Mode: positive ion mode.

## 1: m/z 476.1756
163.0754:2 165.0547:38[C9H9O3+] 205.0861:12[C12H13O3+] 223.0968:100[C12H15O4+] 224.1000:5 265.1069:49[C14H17O5+] 266.1103:3 283.1173:71[C14H19O6+] 284.1209:4 423.1287:7[C20H23O10+ (loss of 2 H2O + NH3)]
Call: C20H30NO12+; most likely C20H26O12 as [M+NH4]+. No structure assigned. Estimated probability 0.99. RT 2.7 min.

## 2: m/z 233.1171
67.0546:2 69.0703:2 79.0544:3 81.0701:12[C6H9+] 93.0699:2 97.0649:20[C6H9O+] 98.9754:2 105.0700:2 107.0854:2 109.0649:9[C7H9O+] 109.1013:9[C8H13+] 121.0649:3 127.0754:5[C7H11O2+] 127.1116:3 133.1012:7[C10H13+] 137.0598:100[C8H9O2+ (loss of C6H8O)] 138.0630:3 151.1119:5[C10H15O+ (loss of C4H2O2)] 159.0920:3 161.0963:3 163.0755:8[C10H11O2+ (loss of C4H6O)] 173.0964:3 175.0756:5[C11H11O2+ (loss of C3H6O)] 177.0911:13[C11H13O2+ (loss of C3H4O)] 179.1066:2 187.1116:5[C13H15O+ (loss of CH2O2)] 189.0910:54[C12H13O2+ (loss of C2H4O)] 190.0948:2 191.1067:19[C12H15O2+ (loss of C2H2O)] 197.0961:3 197.1172:3 200.0831:2 205.1222:4[C13H17O2+ (loss of CO)] 215.1070:50[C14H15O2+ (loss of H2O)] 216.1104:2 233.1176:54[C14H17O3+ precursor]
Call: Ion formula C14H17O3+; adduct and structure open. Estimated probability 1.00. RT 2.7 min.

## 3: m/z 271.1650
55.0548:11[C4H7+] 83.0606:11[C4H7N2+] 83.0857:5[C6H11+] 84.0446:31[C4H6NO+] 97.1013:17[C7H13+] 101.0710:18[C4H9N2O+] 125.0962:27[C8H13O+] 129.0659:30[C5H9N2O2+] 130.0499:100[C5H8NO3+] 131.0536:2 142.1227:11[C8H16NO+] 147.0765:37[C5H11N2O3+] 254.1387:5[C13H20NO4+ (loss of NH3)] 271.1651:9[C13H23N2O4+ precursor]
Call: C13H23N2O4+; most likely C13H22N2O4 as [M+H]+. No structure assigned. Estimated probability 0.92. RT 2.7 min.

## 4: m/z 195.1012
55.0548:3 56.9653:2 67.0546:2 71.0495:6[C4H7O+] 79.0545:4 81.0701:10[C6H9+] 83.0857:2 91.0544:3 93.0700:7[C7H9+] 95.0856:4 105.0700:2 107.0856:6[C8H11+ (loss of C3H4O3)] 109.0649:3 120.0446:2 121.0286:4[C7H5O2+ (loss of C4H10O)] 121.0648:4 121.1013:3 125.0962:4 135.0442:3 135.0805:6[C9H11O+ (loss of C2H4O2)] 135.1168:7 149.0963:10[C10H13O+ (loss of CH2O2)] 149.1325:2 150.0075:9 151.1120:7[C10H15O+ (loss of CO2)] 152.0470:2 153.0911:100[C9H13O2+ (loss of C2H2O)] 154.0946:3 164.0651:4 167.1066:3 168.0179:4 173.0705:5 177.0550:4 177.0909:4[C11H13O2+ (loss of H2O)] 177.1273:3 195.1015:43[C11H15O3+ precursor]
Call: Ion formula C11H15O3+; adduct and structure open. May be an in-source fragment. Estimated probability 1.00. RT 2.7 min.

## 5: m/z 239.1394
84.0809:6[C5H10N+] 130.0864:5[C6H12NO2+] 134.0965:100[C9H12N+] 135.0806:3 135.0999:4 179.0702:2 197.1285:29[C10H17N2O2+ (loss of C2H2O)] 239.1393:13[C12H19N2O3+ precursor]
Call: C12H19N2O3+; most likely C12H18N2O3 as [M+H]+. No structure assigned. Class: Carboxylic acids and derivatives. Estimated probability 1.00. RT 2.7 min.
Ranked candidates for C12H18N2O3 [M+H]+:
13% CC(=O)NC(CCCCn1cccc1)C(=O)O (in silico)
6% CC(=O)c1cccn1CCCCC(N)C(=O)O (in silico)
81% none of these

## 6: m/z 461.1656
55.0183:2 85.0286:4 101.0234:5[C4H5O3+] 107.0857:2 141.0184:3 149.0963:15[C10H13O+] 153.0547:9[C8H9O3+] 161.0962:2 162.1122:2 163.1120:3 165.0548:22[C9H9O3+] 167.0704:6[C9H11O3+] 189.0910:9[C12H13O2+] 193.0497:8[C10H9O4+] 203.1067:17[C13H15O2+] 205.1228:5[C13H17O2+] 207.1018:100[C12H15O3+] 208.1049:6 211.0602:26[C10H11O5+] 221.1173:12[C13H17O3+] 223.1331:8[C13H19O3+] 225.1125:5[C12H17O4+] 231.1018:14[C14H15O3+] 241.1439:3 249.1121:63[C14H17O4+] 250.1159:5 267.1225:77[C14H19O5+] 268.1255:5 285.1326:20[C14H21O6+] 407.1343:2 425.1441:2 447.3475:3
Call: C20H29O12+; most likely C20H28O12 as [M+H]+. No structure assigned. Estimated probability 0.95. RT 2.7 min.

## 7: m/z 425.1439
55.0183:5[C3H3O+] 55.0547:4[C4H7+] 71.0132:5[C3H3O2+] 81.0702:6[C6H9+] 85.0286:28[C4H5O2+] 101.0232:4[C4H5O3+] 107.0856:5[C8H11+] 141.0182:18[C6H5O4+] 149.0602:9[C9H9O2+] 149.0961:14[C10H13O+] 149.1326:5[C11H17+] 153.0547:14[C8H9O3+] 161.0964:5[C11H13O+] 163.1119:8[C11H15O+] 165.0548:23[C9H9O3+] 175.1120:4[C12H15O+] 180.1015:6 185.0964:7[C13H13O+] 189.0912:25[C12H13O2+] 193.0493:8[C10H9O4+] 195.1384:4[C12H19O2+] 203.1066:44[C13H15O2+] 205.1219:4[C13H17O2+] 207.1018:100[C12H15O3+] 208.1047:6 211.0611:9[C10H11O5+] 221.1175:22[C13H17O3+] 231.1018:43[C14H15O3+] 249.1107:82 249.1471:5 250.1156:5 267.1227:20[C14H19O5+] 273.1120:5[C16H17O4+] 365.1244:6[C18H21O8+ (loss of C2H4O2)] 407.1345:17[C20H23O9+ (loss of H2O)] 425.1433:27[C20H25O10+ precursor]
Call: Ion formula C20H25O10+; adduct and structure open. Estimated probability 0.98. RT 2.7 min.

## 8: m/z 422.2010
70.0655:9 105.0700:2 147.1169:15[C11H15+] 165.1275:20[C11H17O+] 170.0602:4 175.1121:2 193.1224:34[C12H17O2+] 209.1170:2 210.1211:3 211.1331:5[C12H19O3+] 211.1683:2 228.0856:3 229.1437:100[C12H21O4+] 230.1471:5 247.1104:3
Call: C18H32NO10+; most likely C18H28O10 as [M+NH4]+. No structure assigned. Estimated probability 0.93. RT 2.7 min.

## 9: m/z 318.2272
60.0813:11[C3H10N+] 85.0286:100[C4H5O2+] 97.1013:4 115.0577:4 115.1118:8[C7H15O+] 139.1117:3 144.1020:5[C7H14NO2+] 145.0497:24[C6H9O4+] 170.0602:4 204.1235:3 255.1129:9 256.0970:5 283.1075:3 300.2521:3 301.1166:4 302.1021:4 318.2276:63[C16H32NO5+ precursor]
Call: Level 3: CAR 9:0;O | C16H31NO5 | [M+H]+. RT 2.7 min.

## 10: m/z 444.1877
85.0286:6[C4H5O2+] 97.0649:4 113.0233:3 127.0754:3 137.0598:54[C8H9O2+] 141.0182:16[C6H5O4+] 159.0289:3 161.0599:3 165.0548:4[C9H9O3+] 189.0910:10[C12H13O2+] 203.1067:4[C13H15O2+] 207.1017:14[C12H15O3+] 208.1051:3 215.1070:12[C14H15O2+] 221.1176:3 231.1018:4 233.1174:100[C14H17O3+] 234.1206:5 249.1122:7[C14H17O4+] 251.1277:41[C14H19O4+] 252.1311:2 267.1229:3 407.1340:2
Call: C20H30NO10+; most likely C20H26O10 as [M+NH4]+. No structure assigned. Class: Organooxygen compounds. Estimated probability 0.97. RT 2.7 min.
Ranked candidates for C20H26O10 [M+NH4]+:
14% delta-CEHC glucuronide, Cc1cc(OC2OC(C(=O)O)C(O)C(O)C2O)cc2c1OC(C)(CCC(=O)O)CC2
86% none of these

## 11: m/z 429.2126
81.0700:2 85.0285:8[C4H5O2+] 107.0855:3 113.0234:4[C5H5O3+] 119.0855:2 131.0339:4[C5H7O4+] 133.1011:2 141.0182:6[C6H5O4+] 159.0289:4 159.1169:3 161.0961:4[C11H13O+] 175.1120:2 175.1484:2 177.1274:100[C12H17O+] 178.1309:5 189.1639:3 199.1481:2 217.1589:11[C15H21O+] 235.1693:95[C15H23O2+] 236.1726:6 253.1797:34[C15H25O3+]
Call: C21H33O9+; most likely C21H32O9 as [M+H]+. No structure assigned. Estimated probability 0.97. RT 2.7 min.

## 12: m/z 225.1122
67.0546:14[C5H7+] 69.0703:12[C5H9+] 79.0545:25[C6H7+] 81.0337:21[C5H5O+] 81.0701:11[C6H9+] 83.0494:11[C5H7O+] 91.0543:24[C7H7+] 93.0700:13[C7H9+] 95.0492:15[C6H7O+] 97.0649:11[C6H9O+] 99.0442:21[C5H7O2+] 105.0700:16[C8H9+] 107.0492:40[C7H7O+] 109.0285:25[C6H5O2+] 111.0442:14[C6H7O2+] 117.0700:14[C9H9+] 119.0856:55[C9H11+] 121.0649:9[C8H9O+] 121.1012:9[C9H13+] 125.0598:77[C7H9O2+] 129.0547:22[C6H9O3+ (loss of C6H8O)] 133.1012:28[C10H13+ (loss of C2H4O4)] 137.0962:22[C9H13O+ (loss of C3H4O3)] 143.0705:10[C7H11O3+ (loss of C5H6O)] 143.0856:18[C11H11+ (loss of CH6O4)] 147.0805:43[C10H11O+ (loss of C2H6O3)] 161.0963:100[C11H13O+ (loss of CH2O2 + H2O)] 163.0754:10[C10H11O2+ (loss of C2H6O2)] 165.0912:50[C10H13O2+ (loss of C2H4O2)] 171.0807:18[C12H11O+ (loss of 3 H2O)] 179.1066:30[C11H15O2+ (loss of CH2O2)] 181.0861:17[C10H13O3+ (loss of C2H4O)] 183.1018:17[C10H15O3+ (loss of C2H2O)] 189.0912:82[C12H13O2+ (loss of 2 H2O)] 207.1017:56[C12H15O3+ (loss of H2O)] 225.1122:48[C12H17O4+ precursor]
Call: Ion formula C12H17O4+; adduct and structure open. Estimated probability 1.00. RT 2.7 min.

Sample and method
Species: Homo sapiens
Instrument: Q Exactive
Clinical group: healthy
Extract: methanol
Method: C18 positive ESI, Q Exactive
Material: urine
Dataset: Amerindians UrbanizationGradient
Repository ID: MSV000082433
